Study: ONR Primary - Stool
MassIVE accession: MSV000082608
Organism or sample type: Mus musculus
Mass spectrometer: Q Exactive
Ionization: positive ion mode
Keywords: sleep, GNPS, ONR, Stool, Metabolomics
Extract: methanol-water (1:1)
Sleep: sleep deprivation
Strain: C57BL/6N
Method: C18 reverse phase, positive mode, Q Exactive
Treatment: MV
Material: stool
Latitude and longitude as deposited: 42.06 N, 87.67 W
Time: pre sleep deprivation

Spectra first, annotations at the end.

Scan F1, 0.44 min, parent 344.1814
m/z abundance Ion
70.065 1.00 C4H8N+
211.108 0.82 C10H15N2O3+
84.081 0.62 C5H10N+
129.102 0.45 C6H13N2O+
344.182 0.45 C15H26N3O6+ precursor
116.071 0.36 C5H10NO2+
229.118 0.21 C10H17N2O4+
72.081 0.18 C4H10N+
245.113 0.16 C10H17N2O5+
86.096 0.13 C5H12N+
130.086 0.13 C6H12NO2+
128.070 0.07 C6H10NO2+
100.076 0.07 C5H10NO+
327.154 0.07 C15H23N2O6+
110.071 0.07 C5H8N3+
114.091 0.06 C6H12NO+
231.098 0.06 C9H15N2O5+
56.050 0.06 C3H6N+
318.371 0.04
102.055 0.04
147.112 0.04
193.096 0.04
170.095 0.04
146.092 0.03
169.098 0.03
71.069 0.03
98.096 0.03
84.044 0.03
Scan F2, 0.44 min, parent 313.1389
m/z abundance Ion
84.081 1.00 C5H10N+
313.139 0.98 C14H21N2O6+ precursor
70.065 0.76 C4H8N+
295.128 0.46 C14H19N2O5+
116.071 0.37 C5H10NO2+
110.071 0.36
130.086 0.28 C6H12NO2+
133.032 0.28
126.055 0.20 C6H8NO2+
82.065 0.19 C5H8N+
101.060 0.17 C5H9O2+
55.055 0.11 C4H7+
213.123 0.11 C10H17N2O3+
267.169 0.11
156.076 0.11
72.081 0.10 C4H10N+
255.134 0.09 C12H19N2O4+
120.080 0.09 C8H10N+
126.091 0.09 C7H12NO+
112.075 0.08
128.070 0.08 C6H10NO2+
170.081 0.08 C8H12NO3+
184.096 0.08 C9H14NO3+
296.112 0.08 C14H18NO6+
84.044 0.07 C4H6NO+
166.085 0.07 C9H12NO2+
294.134 0.07
123.079 0.07
Scan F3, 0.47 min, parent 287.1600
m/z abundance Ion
287.160 1.00 C13H23N2O5+ precursor
70.065 0.89 C4H8N+
84.081 0.48 C5H10N+
142.086 0.45 C7H12NO2+
116.070 0.44 C5H10NO2+
72.081 0.40 C4H10N+
130.086 0.27 C6H12NO2+
128.071 0.27 C6H10NO2+
100.076 0.21 C5H10NO+
129.102 0.20 C6H13N2O+
86.097 0.19 C5H12N+
187.108 0.17 C8H15N2O3+
175.120 0.17
241.082 0.16
112.076 0.10 C6H10NO+
171.149 0.10 C9H19N2O+
101.060 0.09 C5H9O2+
269.149 0.09 C13H21N2O4+
114.091 0.09 C6H12NO+
110.071 0.08
81.045 0.08 C4H5N2+
227.139 0.08 C11H19N2O3+
126.092 0.08 C7H12NO+
196.109 0.07
84.045 0.07 C4H6NO+
98.060 0.07 C5H8NO+
173.091 0.07 C7H13N2O3+
269.114 0.07
Scan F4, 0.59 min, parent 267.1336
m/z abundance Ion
267.134 1.00 C13H19N2O4+ precursor
84.081 0.11 C5H10N+
122.071 0.09
168.065 0.06 C8H10NO3+
101.060 0.06 C5H9O2+
166.086 0.06 C9H12NO2+
70.065 0.04 C4H8N+
167.081 0.04 C8H11N2O2+
87.044 0.03 C4H7O2+
96.045 0.03 C5H6NO+
249.087 0.03
250.108 0.03 C13H16NO4+
55.055 0.03 C4H7+
249.123 0.02 C13H17N2O3+
221.128 0.02 C12H17N2O2+
222.112 0.02 C12H16NO3+
180.103 0.02
110.096 0.02 C7H12N+
154.087 0.02 C8H12NO2+
80.050 0.02 C5H6N+
150.077 0.02
82.065 0.02 C5H8N+
140.071 0.02 C7H10NO2+
199.894 0.02
Scan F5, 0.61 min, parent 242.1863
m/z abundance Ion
225.160 1.00 C12H21N2O2+
242.186 0.50 C12H24N3O2+ precursor
224.092 0.29
86.096 0.26 C5H12N+
197.165 0.22 C11H21N2O+
84.081 0.20 C5H10N+
141.102 0.18 C7H13N2O+
83.060 0.17 C4H7N2+
84.044 0.12 C4H6NO+
132.102 0.08 C6H14NO2+
124.039 0.08 C6H6NO2+
112.076 0.06 C6H10NO+
169.098 0.06 C8H13N2O2+
129.102 0.06 C6H13N2O+
113.034 0.05 C4H5N2O2+
197.127 0.05 C10H17N2O2+
85.040 0.05 C3H5N2O+
178.086 0.03
113.107 0.03
Scan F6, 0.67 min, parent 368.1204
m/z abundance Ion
252.073 1.00 C9H10N5O4+
84.081 0.25 C5H10N+
234.062 0.16
110.071 0.08 C5H8N3+
136.062 0.07 C5H6N5+
188.056 0.06
162.077 0.06 C7H8N5+
130.087 0.05 C6H12NO2+
75.873 0.05
92.068 0.05
Scan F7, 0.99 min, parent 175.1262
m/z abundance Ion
75.027 1.00 C3H7S+
175.127 0.24 C8H19N2S+ precursor
125.003 0.07
91.054 0.03
Scan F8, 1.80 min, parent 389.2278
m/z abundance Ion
84.081 1.00 C5H10N+
128.070 0.63 C6H10NO2+
130.086 0.50 C6H12NO2+
203.102 0.49 C8H15N2O4+
142.086 0.31 C7H12NO2+
389.228 0.14 C18H33N2O7+ precursor
186.076 0.14 C8H12NO4+
80.898 0.08
98.096 0.07 C6H12N+
Scan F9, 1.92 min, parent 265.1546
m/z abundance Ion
177.055 1.00 C10H9O3+ feruloyl acylium
72.081 0.73 C4H10N+ from *CCCCN
248.128 0.24 C14H18NO3+
247.072 0.21
145.028 0.16 C9H5O2+
122.071 0.10
265.154 0.07 C14H21N2O3+ precursor
166.087 0.06 C9H12NO2+
120.081 0.06 C8H10N+
200.944 0.05
170.873 0.05
84.080 0.04 C5H10N+
100.076 0.04 C5H10NO+
80.087 0.04
55.902 0.04
Scan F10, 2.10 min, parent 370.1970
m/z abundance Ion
370.197 1.00 C17H28N3O6+ precursor
324.192 0.52 C16H26N3O4+
110.071 0.28 C5H8N3+
95.061 0.05 C5H7N2+
156.076 0.05 C6H10N3O2+
70.066 0.05 C4H8N+
84.081 0.04 C5H10N+
306.180 0.04 C16H24N3O3+
98.135 0.03
67.042 0.03
194.091 0.03 C9H12N3O2+
262.961 0.03
Scan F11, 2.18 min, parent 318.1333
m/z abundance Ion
300.122 1.00 C17H18NO4+
318.134 0.46 C17H20NO5+ precursor
152.071 0.22 C8H10NO2+
272.128 0.12 C16H18NO3+
301.124 0.09
84.081 0.09 C5H10N+
277.129 0.09
70.065 0.08 C4H8N+
86.097 0.08 C5H12N+
302.125 0.08
132.029 0.08 C4H6NO4+
72.081 0.07 C4H10N+
222.040 0.06 C10H8NO5+
256.093 0.06
93.882 0.06
70.061 0.05
Scan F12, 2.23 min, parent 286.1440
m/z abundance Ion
286.143 1.00 C17H20NO3+ precursor
186.091 0.84 C12H12NO+
101.060 0.09 C5H9O2+
55.055 0.09 C4H7+
84.081 0.07 C5H10N+
86.096 0.07 C5H12N+
146.060 0.06 C9H8NO+
70.066 0.05 C4H8N+
82.944 0.05
83.049 0.05 C5H7O+
199.112 0.05 C14H15O+
188.068 0.05
58.936 0.04
Scan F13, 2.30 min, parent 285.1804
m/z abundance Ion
285.180 1.00 C14H25N2O4+ precursor
168.102 0.13 C9H14NO2+
101.060 0.13 C5H9O2+
108.081 0.06 C7H10N+
70.065 0.04 C4H8N+
188.068 0.02
84.081 0.02 C5H10N+
186.091 0.02 C12H12NO+
55.055 0.02 C4H7+
150.091 0.02 C9H12NO+
72.081 0.01 C4H10N+
122.096 0.01 C8H12N+
83.049 0.01 C5H7O+
218.973 0.01
Scan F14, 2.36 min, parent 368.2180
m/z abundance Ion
368.218 1.00 C18H30N3O5+ precursor
110.071 0.43 C5H8N3+
322.212 0.38 C17H28N3O3+
156.077 0.14 C6H10N3O2+
84.081 0.11 C5H10N+
70.065 0.06 C4H8N+
95.060 0.04 C5H7N2+
264.170 0.03 C14H22N3O2+
135.116 0.03 C10H15+
108.072 0.03
189.818 0.03
324.228 0.03 C17H30N3O3+
153.162 0.03
158.145 0.03
313.184 0.03
122.072 0.03 C6H8N3+
284.992 0.02
Scan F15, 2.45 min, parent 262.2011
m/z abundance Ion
262.201 1.00 C13H28NO4+ precursor
74.060 0.66 C3H8NO+
244.191 0.48 C13H26NO3+
116.071 0.20 C5H10NO2+
84.081 0.11 C5H10N+
70.065 0.10 C4H8N+
120.081 0.09 C8H10N+
87.044 0.08 C4H7O2+
75.063 0.08
56.050 0.07 C3H6N+
160.097 0.07 C7H14NO3+
81.070 0.06 C6H9+
86.060 0.05 C4H8NO+
135.143 0.05
191.228 0.05
256.040 0.05
86.097 0.05 C5H12N+
81.034 0.04 C5H5O+
83.050 0.04 C5H7O+
Scan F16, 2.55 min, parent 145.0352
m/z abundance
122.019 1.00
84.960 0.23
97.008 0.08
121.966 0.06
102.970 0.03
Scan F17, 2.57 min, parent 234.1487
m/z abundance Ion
234.149 1.00 C14H20NO2+ precursor
175.148 0.88 C13H19+
107.085 0.49 C8H11+
121.101 0.46 C9H13+
191.143 0.45 C13H19O+
135.117 0.45 C10H15+
133.101 0.42 C10H13+
119.085 0.41 C9H11+
93.070 0.35 C7H9+
216.137 0.26 C14H18NO+
173.132 0.25 C13H17+
95.085 0.25 C7H11+
148.075 0.24 C9H10NO+
176.106 0.23 C11H14NO+
175.112 0.22 C12H15O+
81.070 0.22 C6H9+
105.070 0.21 C8H9+
217.159 0.21
199.148 0.20
192.138 0.20 C12H18NO+
147.117 0.18 C11H15+
189.164 0.17
123.080 0.15 C8H11O+
69.070 0.14 C5H9+
157.101 0.13 C12H13+
171.117 0.10 C13H15+
109.101 0.10 C8H13+
177.127 0.09 C12H17O+
Scan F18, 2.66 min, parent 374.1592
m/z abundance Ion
107.049 1.00 C7H7O+
374.159 0.72 C20H24NO6+ precursor
118.086 0.51 C5H12NO2+
84.081 0.26 C5H10N+
250.107 0.21 C13H16NO4+
101.060 0.16 C5H9O2+
236.128 0.15 C13H18NO3+
147.044 0.14 C9H7O2+
267.110 0.14 C13H17NO5+•
137.023 0.13 C7H5O3+
239.071 0.08 C15H11O3+
86.096 0.08 C5H12N+
112.075 0.05 C6H10NO+
123.044 0.05 C7H7O2+
150.055 0.05 C8H8NO2+
70.065 0.04 C4H8N+
130.086 0.04 C6H12NO2+
257.082 0.04
232.096 0.04
229.087 0.04
116.070 0.04
142.160 0.03
Scan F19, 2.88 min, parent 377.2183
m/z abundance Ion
377.218 1.00 C19H29N4O4+ precursor
289.202 0.97 C16H25N4O+
274.191 0.39 C16H24N3O+
331.212 0.34 C18H27N4O2+
335.207 0.30 C17H27N4O3+
290.205 0.08
359.210 0.03
86.096 0.03
Scan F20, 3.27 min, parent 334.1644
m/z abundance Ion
281.116 1.00 C18H17O3+
133.065 0.47 C9H9O+
187.075 0.29 C12H11O2+
107.049 0.29 C7H7O+
263.106 0.18 C18H15O2+
205.086 0.14 C12H13O3+
282.121 0.12
145.065 0.11 C10H9O+
271.168 0.11
109.101 0.08 C8H13+
234.149 0.08 C14H20NO2+
161.060 0.07 C10H9O2+
84.081 0.07
307.122 0.06
206.191 0.06
216.139 0.03
81.070 0.03
134.068 0.03
153.091 0.03

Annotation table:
F1 (344.1814): Ion C15H26N3O6+, likely [M+H]+ of C15H25N3O6; structure open.
F2 (313.1389): Ion formula probably C14H21N2O6+.
Candidates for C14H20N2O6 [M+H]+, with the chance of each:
O=C(O)CCC(=O)N1CCCC1C(=O)N1CCCC1C(=O)O (in silico), p=0.12
none of these, p=0.88
F3 (287.1600): Ion C13H23N2O5+, likely [M+H]+ of C13H22N2O5; structure open.
F4 (267.1336): The ion is C13H19N2O4+.
F5 (242.1863): Ion formula probably C12H24N3O2+.
Candidates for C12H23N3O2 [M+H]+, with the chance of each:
3-(4-aminobutyl)-6-(2-methylpropyl)piperazine-2,5-dione, CC(C)CC1NC(=O)C(CCCCN)NC1=O, p=0.28
3-(4-aminobutyl)-6-[(2S)-butan-2-yl]piperazine-2,5-dione, CCC(C)C1NC(=O)C(CCCCN)NC1=O (in silico), p=0.04
none of these, p=0.68
F6 (368.1204): Ion C14H18N5O7+, likely [M+H]+ of C14H17N5O7; structure open.
Candidates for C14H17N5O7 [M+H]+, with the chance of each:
O=C(O)CC(Nc1ncnc2c1ncn2C1CC(O)C(CO)O1)C(=O)O (in silico), p=0.21
none of these, p=0.79
F7 (175.1262): Ion C8H19N2S+, likely [M+H]+ of C8H18N2S; structure open.
F8 (389.2278): Ion C18H33N2O7+, likely [M+H]+ of C18H32N2O7; structure open.
F9 (265.1546): [M+H]+ of C14H20N2O3: Feruloylputrescine, COc1cc(C=CC(=O)NCCCCN)ccc1O.
Candidates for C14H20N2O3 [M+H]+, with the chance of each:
Feruloylputrescine, COc1cc(C=CC(=O)NCCCCN)ccc1O, p=0.91
none of these, p=0.09
F10 (370.1970): Ion C17H28N3O6+, likely [M+H]+ of C17H27N3O6; structure open.
Candidates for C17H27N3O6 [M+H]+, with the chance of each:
O=C(O)CCCCCCCCC(O)C(=O)NC(Cc1cnc[nH]1)C(=O)O (in silico), p=0.09
O=C(O)CCCCCCCC(O)CC(=O)NC(Cc1cnc[nH]1)C(=O)O (in silico), p=0.05
none of these, p=0.86
F11 (318.1333): Ion C17H20NO5+, likely [M+H]+ of C17H19NO5; structure open.
F12 (286.1440): The ion is C17H20NO3+.
F13 (285.1804): Ion formula probably C14H25N2O4+.
Candidates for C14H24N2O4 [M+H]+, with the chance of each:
O=C(O)CCCCN=CCCC=NCCCCC(=O)O (in silico), p=0.13
none of these, p=0.87
F14 (368.2180): Ion C18H30N3O5+, likely [M+H]+ of C18H29N3O5; structure open. Likely class: Carboxylic acids and derivatives.
Candidates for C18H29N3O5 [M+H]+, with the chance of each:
O=C(O)CCCCCCCCCCC(=O)NC(Cc1cnc[nH]1)C(=O)O (in silico), p=0.21
none of these, p=0.79
F15 (262.2011): Ion C13H28NO4+, likely [M+H]+ of C13H27NO4; structure open.
F16 (145.0352): Unknown.
F17 (234.1487): The ion is C14H20NO2+.
F18 (374.1592): Ion formula probably C20H24NO6+.
F19 (377.2183): Best formula C19H28N4O4 as [M+H]+; not identified further.
F20 (334.1644): Ion C18H24NO5+, likely [M+NH4]+ of C18H20O5; structure open.
